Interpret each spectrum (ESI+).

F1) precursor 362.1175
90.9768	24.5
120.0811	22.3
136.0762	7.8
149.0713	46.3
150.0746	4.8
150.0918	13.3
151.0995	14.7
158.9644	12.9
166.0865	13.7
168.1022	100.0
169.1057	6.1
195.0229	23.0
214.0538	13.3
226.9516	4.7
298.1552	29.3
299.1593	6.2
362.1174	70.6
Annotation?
C17H19N3O4S, [M+H]+: Omeprazole sulfone or an isomer (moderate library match). COc1ccc2[nH]c(S(=O)(=O)Cc3ncc(C)c(OC)c3C)nc2c1. Belongs to Organoheterocyclic compounds > Benzimidazoles. Observed at 3.3 min.
Fragment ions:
  120.0811 = C8H10N+
  136.0762 = C8H10NO+
  149.0713 = C8H9N2O+
  150.0918 = C9H12NO+
  151.0995 = C9H13NO+•
  166.0865 = C9H12NO2+
  168.1022 = C9H14NO2+
  214.0538 = C9H12NO3S+
  298.1552 = C17H20N3O2+ loss of O2S
  362.1174 = C17H20N3O4S+ (precursor)

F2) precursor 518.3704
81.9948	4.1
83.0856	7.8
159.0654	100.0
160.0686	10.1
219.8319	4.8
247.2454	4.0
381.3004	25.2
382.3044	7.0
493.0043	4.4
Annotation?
C27H52NO8+; most likely C27H48O8 as [M+NH4]+. No structure assigned. Estimated probability 0.96. Observed at 7.1 min.
Ranked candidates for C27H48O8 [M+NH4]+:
  2,3-diacetyloxypropyl 12-acetyloxyoctadecanoate, CCCCCCC(CCCCCCCCCCC(=O)OCC(COC(C)=O)OC(C)=O)OC(C)=O 45%
  1,3-diacetyloxypropan-2-yl 12-acetyloxyoctadecanoate, CCCCCCC(CCCCCCCCCCC(=O)OC(COC(C)=O)COC(C)=O)OC(C)=O 7%
  CCCCCCCC(CCCCCCCCCC(=O)OCC(COC(C)=O)OC(C)=O)OC(C)=O 6%
  2,3-diacetyloxypropyl 9-acetyloxyoctadecanoate, CCCCCCCCCC(CCCCCCCC(=O)OCC(COC(C)=O)OC(C)=O)OC(C)=O 4%
  1,3-diacetyloxypropan-2-yl 10-acetyloxyoctadecanoate, CCCCCCCCC(CCCCCCCCC(=O)OC(COC(C)=O)COC(C)=O)OC(C)=O 3%
  something else 35%
Fragment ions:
  83.0856 = C6H11+
  159.0654 = C7H11O4+
  381.3004 = C23H41O4+

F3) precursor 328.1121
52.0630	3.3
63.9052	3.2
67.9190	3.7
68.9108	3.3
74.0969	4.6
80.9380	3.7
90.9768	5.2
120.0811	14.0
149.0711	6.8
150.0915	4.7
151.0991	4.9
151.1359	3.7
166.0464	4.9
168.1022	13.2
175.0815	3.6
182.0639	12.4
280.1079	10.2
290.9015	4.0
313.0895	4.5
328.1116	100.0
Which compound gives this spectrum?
C17H18N3O2S+; most likely C17H17N3O2S as [M+H]+. No structure assigned. Estimated probability 0.86. Observed at 3.3 min.
Ranked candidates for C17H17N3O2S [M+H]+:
  COc1c(C)cnc(CSc2nc(O)c3ccccc3n2)c1C 15%
  something else 85%
Fragment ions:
  120.0811 = C8H10N+
  149.0711 = C8H9N2O+
  150.0915 = C9H12NO+
  151.0991 = C9H13NO+•
  168.1022 = C9H14NO2+
  182.0639 = C9H12NOS+
  280.1079 = C16H14N3O2+ loss of CH4S
  313.0895 = C16H15N3O2S+•
  328.1116 = C17H18N3O2S+ (precursor)

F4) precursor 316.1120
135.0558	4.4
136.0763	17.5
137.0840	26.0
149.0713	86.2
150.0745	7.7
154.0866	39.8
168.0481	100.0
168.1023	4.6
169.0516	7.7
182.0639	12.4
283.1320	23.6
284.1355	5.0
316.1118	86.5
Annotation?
Tentative: Omeprazole 4-desmethylthioether (C16H17N3O2S, [M+H]+), c1cc(OC)cc2nc(SCc3[nH]cc(C)c(=O)c3C)[nH]c12, or a close isomer. (Organoheterocyclic compounds > Benzimidazoles). Observed at 2.7 min.
Fragment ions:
  136.0763 = C8H10NO+
  137.0840 = C8H11NO+•
  149.0713 = C8H9N2O+
  168.0481 = C8H10NOS+
  283.1320 = C16H17N3O2+•
  316.1118 = C16H18N3O2S+ (precursor)

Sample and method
Sample origin: Homo sapiens
Instrument: Q Exactive
Material: serum
Dataset: U19 T1000 Serum Untargeted Metabolomics
Repository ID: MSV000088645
